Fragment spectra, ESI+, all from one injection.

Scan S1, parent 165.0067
56.0500,219 [C3H6N+]|74.0239,999 [C2H4NO2+ (loss of C3H2KN)]|75.0265,258|79.0214,497|84.9598,80|95.0491,91|102.0550,176|119.0014,195 [C4H4KN2+ (loss of CH2O2)]|119.0493,113|120.0810,76|123.0442,340|137.0121,891 [C4H6KN2O+ (loss of CO)]|138.0126,109|146.9963,195 [C5H4KN2O+ (loss of H2O)]|147.0443,65|149.0268,156|155.0224,159|165.0068,867 [C5H6KN2O2+ precursor]
What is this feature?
Composition C5H6KN2O2+; not identified further. May be an in-source fragment. (p = 0.98). RT = 16 s

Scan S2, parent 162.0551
81.0700,8|84.9599,6|85.0649,5|106.0652,12 [C7H8N+ (loss of C2O2)]|116.0496,36 [C8H6N+ (loss of CH2O2)]|134.0603,104 [C8H8NO+ (loss of CO)]|135.0636,6|139.9825,6|144.0446,56 [C9H6NO+ (loss of H2O)]|145.0481,6|162.0550,999 [C9H8NO2+ precursor]
Identity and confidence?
Composition C9H8NO2+; not identified further. Class: Quinolines and derivatives. (p = 1.00). RT = 31 s

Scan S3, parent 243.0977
69.0338,40 [C4H5O+]|81.0336,56 [C5H5O+]|84.0445,41 [C4H6NO+]|86.0965,66|99.0441,105 [C5H7O2+]|117.0548,189 [C5H9O3+]|120.0810,108|127.0504,999 [C5H7N2O2+]|128.0538,63|164.0820,41|166.0864,55|197.1290,58|210.0876,115
Identity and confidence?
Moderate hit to Thymidine, Cc1cn(C2CC(O)C(CO)O2)c(=O)[nH]c1=O; C10H14N2O5 as [M+H]+. The formula is firmer than the structure. Compound class: Nucleosides, nucleotides, and analogues > Pyrimidine nucleosides. RT = 31 s

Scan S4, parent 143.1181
67.0546,98 [C5H7+ (loss of C2H8N2O)]|69.0702,145 [C5H9+ (loss of C2H6N2O)]|75.0555,190 [C2H7N2O+ (loss of C5H8)]|84.0445,116 [C4H6NO+ (loss of C3H9N)]|84.0809,601 [C5H10N+ (loss of C2H5NO)]|84.9598,263|85.0649,967 [C5H9O+ (loss of C2H6N2)]|86.0965,999 [C5H12N+ (loss of C2H3NO)]|97.0649,175 [C6H9O+ (loss of CH6N2)]|98.0601,151 [C5H8NO+ (loss of C2H7N)]|99.0441,76|100.0757,149 [C5H10NO+ (loss of C2H5N)]|100.1121,101 [C6H14N+ (loss of HNCO)]|102.0914,539 [C5H12NO+ (loss of C2H3N)]|120.0238,82|125.0600,77|126.0916,350 [C7H12NO+ (loss of NH3)]|143.1182,69 [C7H15N2O+ precursor]
Best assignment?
Composition C7H15N2O+; not identified further. (p = 0.93). RT = 34 s

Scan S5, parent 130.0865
56.0500,93 [C3H6N+ (loss of C3H6O2)]|70.0654,185 [C4H8N+ (loss of C2H4O2)]|71.0494,459 [C4H7O+ (loss of C2H5NO)]|84.0445,712 [C4H6NO+ (loss of C2H6O)]|84.0809,999 [C5H10N+ (loss of CH2O2)]|85.0478,41|85.0842,61|86.0965,343|87.0041,94|97.0075,41|98.0601,671 [C5H8NO+ (loss of CH4O)]|113.9638,89|130.0865,785 [C6H12NO2+ precursor]
Identity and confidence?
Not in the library, but it fragments like Glutamic acid gamma methyl ester (COC(=O)CCC(N)C(=O)O) offset by -31.9898 = -O2. Formula C6H11NO2, [M+H]+. The formula is firmer than the structure. RT = 37 s

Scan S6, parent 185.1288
86.0965,80 [C5H12N+ (loss of C4H5NO2)]|98.0601,54 [C5H8NO+ (loss of C4H9NO)]|100.0757,61 [C5H10NO+ (loss of C4H7NO)]|125.1076,301 [C7H13N2+ (loss of C2H4O2)]|126.0915,999 [C7H12NO+ (loss of C2H5NO)]|127.0948,77|128.1072,66 [C7H14NO+ (loss of C2H3NO)]|143.1181,141 [C7H15N2O+ (loss of C2H2O)]|145.1337,84|185.1288,222 [C9H17N2O2+ precursor]
What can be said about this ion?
Likely formula C9H16N2O2 ([M+H]+, ion C9H17N2O2+). (p = 0.78). RT = 41 s.
Chance of each structure for C9H16N2O2 [M+H]+: N-[3-(2-oxopyrrolidin-1-yl)propyl]acetamide, CC(=O)NCCCN1CCCC1=O: 47%; not listed: 53%

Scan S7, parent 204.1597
73.0650,72 [C4H9O+]|84.0809,114 [C5H10N+]|86.0965,377 [C5H12N+]|100.0394,41 [C4H6NO2+]|102.0913,46 [C5H12NO+]|108.0445,51|109.0648,45 [C7H9O+ (loss of C3H13NO2)]|120.0810,64 [C8H10N+ (loss of C2H12O3)]|130.0501,45|130.0864,46 [C6H12NO2+ (loss of C4H10O)]|132.1022,74 [C6H14NO2+ (loss of C4H8O)]|140.1436,357 [C9H18N+ (loss of CH2O2 + H2O)]|158.1177,60 [C8H16NO2+ (loss of C2H6O)]|158.1539,999 [C9H20NO+ (loss of CH2O2)]|159.1572,92|186.1128,53|186.1491,146 [C10H20NO2+ (loss of H2O)]|204.1597,634 [C10H22NO3+ precursor]
What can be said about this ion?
Likely formula C10H21NO3 ([M+H]+, ion C10H22NO3+). Class: Carboxylic acids and derivatives. (p = 0.95). RT = 42 s.
Chance of each structure for C10H21NO3 [M+H]+: 2-(2-hydroxybutylamino)-4-methylpentanoic acid, CCC(O)CNC(CC(C)C)C(=O)O: 21%; 2-(3-hydroxybutan-2-ylamino)-4-methylpentanoic acid, CC(C)CC(NC(C)C(C)O)C(=O)O: 16%; not listed: 63%

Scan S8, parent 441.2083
61.0288,60 [C2H5O2+]|69.0338,67 [C4H5O+]|73.0651,50 [C4H9O+]|85.0285,999 [C4H5O2+]|86.0318,40|91.0389,68 [C3H7O3+]|97.0285,252 [C5H5O2+]|99.0441,43 [C5H7O2+]|109.0286,74 [C6H5O2+]|127.0392,361 [C6H7O3+]|145.0498,692 [C6H9O4+]|146.0530,40|163.0601,141 [C6H11O5+]|262.1283,51 [C11H20NO6+]
What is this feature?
Likely formula C17H29NO11 ([M+NH4]+, ion C17H33N2O11+). Class: Organooxygen compounds. (p = 0.99). RT = 44 s.
Chance of each structure for C17H29NO11 [M+NH4]+: Neolinustatin, CCC(C)(C#N)OC1OC(COC2OC(CO)C(O)C(O)C2O)C(O)C(O)C1O: 15%; not listed: 85%

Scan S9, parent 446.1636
70.0654,197 [C4H8N+]|72.0810,185 [C4H10N+]|84.0445,60 [C4H6NO+]|84.0809,39 [C5H10N+]|86.0965,383 [C5H12N+]|116.0708,107 [C5H10NO2+]|129.1024,48|201.1237,55|203.1395,51|215.1390,175|229.1180,63|229.1548,86|247.1301,46 [C13H20NaO3+]|272.1273,41|347.0942,80 [C12H20NaO10+ (loss of C5H9NO)]|419.1524,246 [C16H28NaO11+ (loss of HCN)]|420.1554,40|446.1627,999 [C17H29NNaO11+ precursor]
Which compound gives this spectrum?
Likely formula C17H29NO11 ([M+Na]+, ion C17H29NNaO11+). Class: Organooxygen compounds. This ion alone may not settle the call. (p = 0.92). RT = 45 s

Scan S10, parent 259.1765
60.0561,40|70.0654,147 [C4H8N+]|72.0810,29 [C4H10N+]|86.0965,66 [C5H12N+]|101.0710,32|112.0871,70 [C5H10N3+]|113.0711,42 [C5H9N2O+]|114.1028,40 [C5H12N3+]|115.0868,127 [C5H11N2O+]|116.0708,126 [C5H10NO2+]|130.0978,31 [C5H12N3O+]|132.1022,46|158.0925,302 [C6H12N3O2+ (*C(CCCNC(=N)N)C(=O)O)]|175.1192,227 [C6H15N4O2+ (*NC(CCCNC(=N)N)C(=O)O)]|199.1446,84 [C10H19N2O2+ (loss of CH4N2O)]|200.1286,169 [C10H18NO3+ (*CCCC(NC(=O)CCCC)C(=O)O)]|242.1499,174 [C11H20N3O3+ (loss of NH3)]|259.1765,999 [C11H23N4O3+ precursor]
What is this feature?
Putatively Arg-C5:0 (C11H22N4O3, [M+H]+): CCCCC(=O)NC(CCCNC(=N)N)C(=O)O Isomers are not excluded. RT = 49 s

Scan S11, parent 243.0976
70.0654,266 [C4H8N+]|72.0811,444 [C4H10N+]|84.0445,433 [C4H6NO+]|84.0809,997 [C5H10N+]|86.0965,745 [C5H12N+]|98.0965,245 [C6H12N+]|116.0707,257 [C5H10NO2+]|126.0917,314 [C7H12NO+]|129.1022,314 [C6H13N2O+]|137.0601,185 [C8H9O2+]|152.0707,551 [C8H10NO2+ (loss of C2H5NO3)]|153.0660,312 [C7H9N2O2+ (loss of C3H6O3)]|171.0765,999 [C7H11N2O3+ (loss of C3H4O2)]|171.1491,237|179.0703,426|180.0657,242 [C9H10NO3+ (loss of CH5NO2)]|197.1288,219|225.0871,362 [C10H13N2O4+ (loss of H2O)]
Which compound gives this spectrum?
Likely formula C10H14N2O5 ([M+H]+, ion C10H15N2O5+). (p = 0.71). RT = 52 s

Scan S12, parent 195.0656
89.0598,41|114.0915,42|121.0286,999 [C7H5O2+ (loss of C3H6O2)]|122.0318,52|125.0600,42 [C7H9O2+ (loss of C3H2O2)]|136.0760,91|138.0667,40|149.0599,74 [C9H9O2+ (loss of CH2O2)]|151.0867,56|153.0548,87 [C8H9O3+ (loss of C2H2O)]|159.0653,50|177.0549,112 [C10H9O3+ (loss of H2O)]|195.0657,225 [C10H11O4+ precursor]
What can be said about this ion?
Likely formula C10H10O4 ([M+H]+, ion C10H11O4+). (p = 0.94). RT = 61 s

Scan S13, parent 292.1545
70.0654,102 [C4H8N+]|72.0447,42 [C3H6NO+]|84.0809,131 [C5H10N+]|86.0965,173 [C5H12N+]|96.0445,92 [C5H6NO+]|96.0807,42 [C6H10N+]|103.0389,39 [C4H7O3+]|114.0552,89 [C5H8NO2+]|116.0706,98 [C5H10NO2+]|120.0810,196 [C8H10N+]|130.0865,121 [C6H12NO2+]|132.0658,70 [C5H10NO3+]|177.1025,135|179.0704,61 [C10H11O3+]|183.0809,117 [C13H11O+]|215.1065,61 [C14H15O2+ (loss of C2H7NO2)]|274.1439,179 [C16H20NO3+ (loss of H2O)]|292.1543,999 [C16H22NO4+ precursor]
Which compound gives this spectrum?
Best ion formula, uncertain: C16H22NO4+. (p = 0.63). RT = 65 s

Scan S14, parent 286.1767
69.0702,45 [C5H9+]|70.0654,210 [C4H8N+]|75.0555,81|81.0336,77|86.0965,176 [C5H12N+]|116.0708,999 [C5H10NO2+]|117.0741,75|143.1181,413 [C7H15N2O+]|144.1212,49|144.1385,125|171.1127,59|188.0683,45
Identity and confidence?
Level 3: related to the [M+H]+ ion of H-Ile-Pro-OH, CCC(C)C(N)C(=O)N1CCCC1C(=O)O, with +C2H3NO (+57.0215 Da). So [M+H]+ of C13H23N3O4. The scaffold is a hypothesis. RT = 94 s

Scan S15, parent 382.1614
60.0448,202 [C2H6NO+]|74.0603,148 [C3H8NO+]|84.0809,207 [C5H10N+]|110.0715,364 [C5H8N3+]|120.0810,625 [C8H10N+]|121.0842,87|126.0552,513 [C6H8NO2+]|144.0658,302 [C6H10NO3+]|154.0501,245 [C7H8NO3+]|166.0865,506 [C9H12NO2+]|171.0764,400 [C7H11N2O3+]|178.1337,129 [C10H16N3+]|189.0872,999 [C7H13N2O4+]|199.0719,109 [C8H11N2O4+]|217.0821,599 [C8H13N2O5+]|218.0857,105|223.1553,112|237.1227,115 [C12H17N2O3+]
What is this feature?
Likely formula C17H23N3O7 ([M+H]+, ion C17H24N3O7+). (p = 0.97). RT = 96 s.
Chance of each structure for C17H23N3O7 [M+H]+: Ser-Glu-Phe, NC(CO)C(=O)NC(CCC(=O)O)C(=O)NC(Cc1ccccc1)C(=O)O: 48%; not listed: 52%

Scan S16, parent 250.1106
69.0702,131 [C5H9+]|76.0218,96 [C2H6NS+]|86.0965,49 [C5H12N+]|118.0322,77 [C4H8NOS+]|122.0272,999 [C3H8NO2S+]|146.0272,88 [C5H8NO2S+]|164.0376,599 [C5H10NO3S+ (loss of C5H10O)]
What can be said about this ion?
Likely formula C10H19NO4S ([M+H]+, ion C10H20NO4S+). Class: Carboxylic acids and derivatives. (p = 0.95). RT = 112 s.
Chance of each structure for C10H19NO4S [M+H]+: N-acetylfelinine*, CC(=O)NC(CSC(C)(C)CCO)C(=O)O: 17%; CC(=O)NC(CSCCC(C)(C)O)C(=O)O: 4%; not listed: 79%

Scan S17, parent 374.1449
70.0655,51|72.0812,50|84.0808,230|85.0286,96 [C4H5O2+]|86.0965,426|116.0708,114|129.1024,355|130.0503,41|145.0284,104 [C9H5O2+]|177.0548,999 [C10H9O3+]|178.0581,93|195.0656,463 [C10H11O4+]|196.0692,56|199.1805,110|227.1757,42
Identity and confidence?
Composition C16H24NO9+; not identified further. (p = 1.00). RT = 118 s

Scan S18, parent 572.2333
70.0655,71|84.0811,53|85.0285,46 [C4H5O2+]|86.0966,93|116.0710,72|129.1027,64|137.0601,999 [C8H9O2+]|138.0635,94|297.1131,42 [C18H17O4+]|309.1120,100 [C19H17O4+]|315.1233,45 [C18H19O5+]|327.1232,104|345.1332,219 [C19H21O6+]
What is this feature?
Likely formula C26H34O13 ([M+NH4]+, ion C26H38NO13+). (p = 0.95). RT = 125 s.
Chance of each structure for C26H34O13 [M+NH4]+: COc1cc(C2OCC(O)(Cc3ccc(OC4OC(CO)C(O)C(O)C4O)c(OC)c3)C2(O)CO)ccc1O: 6%; COc1cc(CC2(O)COC(c3ccc(OC4OC(CO)C(O)C(O)C4O)c(OC)c3)C2(O)CO)ccc1O: 4%; not listed: 90%

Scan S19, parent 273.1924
70.0654,236 [C4H8N+]|72.0811,124 [C4H10N+]|81.0337,94 [C5H5O+]|84.0809,156 [C5H10N+]|86.0965,271 [C5H12N+]|102.0550,110 [C4H8NO2+]|112.0869,100 [C5H10N3+]|115.0867,92 [C5H11N2O+]|116.0708,195 [C5H10NO2+]|129.1025,80 [C6H13N2O+]|158.0923,320 [C6H12N3O2+]|175.1190,272 [C6H15N4O2+ (loss of C6H10O)]|181.0972,72 [C9H13N2O2+ (loss of C3H12N2O)]|213.1601,82 [C11H21N2O2+ (loss of CH4N2O)]|214.1440,185 [C11H20NO3+ (loss of CH5N3)]|228.1595,88|256.1653,195 [C12H22N3O3+ (loss of NH3)]|273.1921,999 [C12H25N4O3+ precursor]
Identity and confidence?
Likely formula C12H24N4O3 ([M+H]+, ion C12H25N4O3+). Class: Carboxylic acids and derivatives. (p = 0.93). RT = 130 s.
Chance of each structure for C12H24N4O3 [M+H]+: Arg-C6:0, CCCCCC(=O)NC(CCCNC(=N)N)C(=O)O (in silico): 10%; not listed: 90%

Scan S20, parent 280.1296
70.0654,42 [C4H8N+]|72.0810,33 [C4H10N+]|83.0605,125 [C4H7N2+]|84.0809,45 [C5H10N+]|86.0965,48 [C5H12N+]|96.0444,52 [C5H6NO+]|116.0708,29 [C5H10NO2+]|119.0606,27 [C7H7N2+]|136.0761,107 [C8H10NO+]|149.0234,28 [C8H5O3+]|149.0712,117 [C8H9N2O+]|150.0551,97 [C8H8NO2+]|152.0708,73 [C8H10NO2+]|154.0864,73 [C8H12NO2+]|165.0661,519 [C8H9N2O2+]|167.0819,52 [C8H11N2O2+]|236.1395,245 [C12H18N3O2+ (loss of CO2)]|280.1294,999 [C13H18N3O4+ precursor]
Annotation?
C13H18N3O4+ fits the precursor and fragments; [M+H]+ of C13H17N3O4. Structure not assigned. RT = 130 s

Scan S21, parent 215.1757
70.0654,182 [C4H8N+]|72.0810,169 [C4H10N+]|86.0965,521 [C5H12N+]|97.0649,183 [C6H9O+]|99.0442,263 [C5H7O2+]|111.0806,327 [C7H11O+]|123.0807,198 [C8H11O+ (loss of C3H12N2O)]|125.0599,174|128.1073,461 [C7H14NO+ (loss of C4H9NO)]|139.0756,341|145.1338,999 [C7H17N2O+ (loss of C4H6O)]|165.0913,200|169.0858,166|181.0862,593|183.1016,162|198.1495,320 [C11H20NO2+ (loss of NH3)]|199.0968,216|215.1753,220 [C11H23N2O2+ precursor]
Identity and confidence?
Likely formula C11H22N2O2 ([M+H]+, ion C11H23N2O2+). Class: Carboxylic acids and derivatives. (p = 0.95). RT = 138 s.
Chance of each structure for C11H22N2O2 [M+H]+: CCCC(=O)NCCCCCNC(C)=O (in silico): 11%; CC(=O)NCCCCCNC(=O)C(C)C (in silico): 3%; not listed: 86%

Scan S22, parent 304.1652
72.0811,999 [C4H10N+]|86.0965,110 [C5H12N+]|102.0550,130 [C4H8NO2+]|116.0708,147 [C5H10NO2+]|130.0654,192 [C9H8N+]|132.0811,300 [C9H10N+]|144.0810,425 [C10H10N+]|144.1021,97 [C7H14NO2+]|146.0604,86 [C9H8NO+]|159.0917,967 [C10H11N2+]|160.0950,110|170.0601,220 [C11H8NO+]|188.0709,855 [C11H10NO2+]|189.0743,102|205.0974,527 [C11H13N2O2+ (loss of C5H9NO)]|287.1389,480 [C16H19N2O3+ (loss of NH3)]|288.1423,93|304.1672,120 [C16H22N3O3+ precursor]
What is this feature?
C16H21N3O3, [M+H]+: Val-trp or an isomer (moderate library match). C(Cc1c[nH]c2ccccc12)(NC(=O)C(N)C(C)C)C(=O)O. (Organic acids and derivatives / Carboxylic acids and derivatives). RT = 139 s

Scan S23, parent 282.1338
86.0601,840 [C4H8NO+]|87.0441,120 [C4H7O2+]|87.0635,46|104.0707,400 [C4H10NO2+]|108.0445,44 [C6H6NO+]|120.0809,47 [C8H10N+]|124.0872,103|137.0601,964 [C8H9O2+]|138.0634,95|146.0603,73 [C9H8NO+]|158.0073,54|179.0705,999 [C10H11O3+]|180.0738,110|188.0709,151 [C11H10NO2+ (loss of C3H10O3)]|206.0397,138|247.1443,43|265.1414,110|282.1337,96 [C14H20NO5+ precursor]
Annotation?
Composition C14H20NO5+; not identified further. (p = 1.00). RT = 142 s

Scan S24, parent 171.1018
55.0547,192 [C4H7+]|57.0340,58 [C3H5O+]|69.0702,199 [C5H9+]|79.0544,86 [C6H7+ (loss of C3H8O3)]|83.0856,389 [C6H11+ (loss of C3H4O3)]|93.0699,357 [C7H9+ (loss of C2H6O3)]|97.0649,59 [C6H9O+ (loss of C3H6O2)]|100.1121,65|107.0856,424 [C8H11+ (loss of CH2O2 + H2O)]|109.1013,76 [C8H13+ (loss of CH2O3)]|111.0806,999 [C7H11O+ (loss of C2H4O2)]|112.0839,81|125.0963,732 [C8H13O+ (loss of CH2O2)]|126.0995,69|130.9667,55|135.0807,65 [C9H11O+ (loss of 2 H2O)]|148.9772,57|153.0911,238 [C9H13O2+ (loss of H2O)]
What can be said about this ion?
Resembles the [M+H]+ spectrum of 6-[(2Z)-pent-2-en-1-yl]oxan-2-one (CCC=CCC1CCCC(=O)O1, m/z 169.1223); the precursor differs by +O -CH2. That gives C9H14O3 ([M+H]+). The link is tentative. RT = 148 s

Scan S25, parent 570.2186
70.0654,115|86.0965,78|119.0494,86 [C8H7O+]|133.0650,94 [C9H9O+]|137.0601,999 [C8H9O2+]|138.0635,75|147.0442,144 [C9H7O2+]|151.0755,82 [C9H11O2+]|161.0597,354 [C10H9O2+]|162.0676,474 [C10H10O2+•]|177.0551,88 [C10H9O3+]|179.0705,159 [C10H11O3+]|201.0551,270 [C12H9O3+]|219.0652,352 [C12H11O4+]|323.0910,139|325.1073,165|343.1174,164 [C19H19O6+]|355.1174,148
What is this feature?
Likely formula C26H32O13 ([M+NH4]+, ion C26H36NO13+). (p = 0.96). RT = 148 s.
Chance of each structure for C26H32O13 [M+NH4]+: COc1cc(C=CC(=O)O)ccc1OC(CO)C(O)c1ccc(OC2OC(CO)C(O)C(O)C2O)c(OC)c1: 8%; COc1cc(C(OC2OC(CO)C(O)C(O)C2O)C(CO)Oc2ccc(C=CC(=O)O)cc2OC)ccc1O (in silico): 5%; not listed: 87%

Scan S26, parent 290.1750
81.0701,32 [C6H9+]|82.0653,112 [C5H8N+]|84.0809,39 [C5H10N+]|96.0808,45 [C6H10N+]|99.0441,32 [C5H7O2+]|125.0964,33 [C8H13O+]|127.0756,46 [C7H11O2+]|151.0755,42 [C9H11O2+]|189.0914,103 [C12H13O2+]|205.0864,53 [C12H13O3+ (loss of C5H11N)]|209.1541,56 [C13H21O2+ (loss of C4H3NO)]|237.1125,39|255.1227,33|255.1380,38 [C17H19O2+ (loss of H2O + NH3)]|261.1487,72 [C16H21O3+ (loss of CH3N)]|272.1645,155 [C17H22NO2+ (loss of H2O)]|273.1486,125 [C17H21O3+ (loss of NH3)]|290.1751,999 [C17H24NO3+ precursor]
What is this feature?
Composition C17H24NO3+; not identified further. (p = 1.00). RT = 158 s

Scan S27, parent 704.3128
85.0285,61 [C4H5O2+]|131.0495,48 [C9H7O+]|133.0651,254 [C9H9O+]|137.0600,999 [C8H9O2+]|138.0633,76|151.0755,78 [C9H11O2+]|163.0753,488 [C10H11O2+]|164.0788,51|189.0913,42 [C12H13O2+]|203.1071,68 [C13H15O2+]|295.1328,188 [C19H19O3+]|327.1591,332 [C20H23O4+]|328.1624,76|345.1696,43 [C20H25O5+]
Identity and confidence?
Likely formula C32H46O16 ([M+NH4]+, ion C32H50NO16+). Class: Lignan glycosides. (p = 0.98). RT = 159 s.
Chance of each structure for C32H46O16 [M+NH4]+: Secoisolariciresinol diglucoside, COc1cc(CC(COC2OC(CO)C(O)C(O)C2O)C(COC2OC(CO)C(O)C(O)C2O)Cc2ccc(O)c(OC)c2)ccc1O: 30%; COc1cc(CC(C)(OC2OC(CO)C(O)C(O)C2O)C(C)(Cc2ccc(O)c(OC)c2)OC2OC(CO)C(O)C(O)C2O)ccc1O: 5%; not listed: 65%

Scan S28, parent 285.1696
69.0702,186 [C5H9+]|73.0651,178 [C4H9O+]|95.0856,76 [C7H11+]|97.0648,133 [C6H9O+]|115.0755,999 [C6H11O2+]|119.0857,485 [C9H11+]|121.1014,94 [C9H13+]|141.0913,95 [C8H13O2+]|159.1169,807 [C12H15+]|160.1202,123|161.1326,112 [C12H17+]|163.1118,120 [C11H15O+]|189.1278,96 [C13H17O+ (loss of C2H8O4)]|203.1434,897 [C14H19O+ (loss of CH6O4)]|204.1467,167|221.1537,179 [C14H21O2+ (loss of CH2O2 + H2O)]|231.1380,149 [C15H19O2+ (loss of 3 H2O)]|249.1485,84 [C15H21O3+ (loss of 2 H2O)]
Best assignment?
Composition C15H25O5+; not identified further. (p = 0.99). RT = 168 s

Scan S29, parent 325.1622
89.0598,42 [C4H9O2+]|263.1618,999 [C14H24NaO3+ (loss of CH2O3)]|264.1654,171|307.1515,264 [C15H24NaO5+ (loss of H2O)]|308.1555,55|325.1621,354 [C15H26NaO6+ precursor]
What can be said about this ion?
Likely formula C15H26O6 ([M+Na]+, ion C15H26NaO6+). (p = 0.94). RT = 168 s

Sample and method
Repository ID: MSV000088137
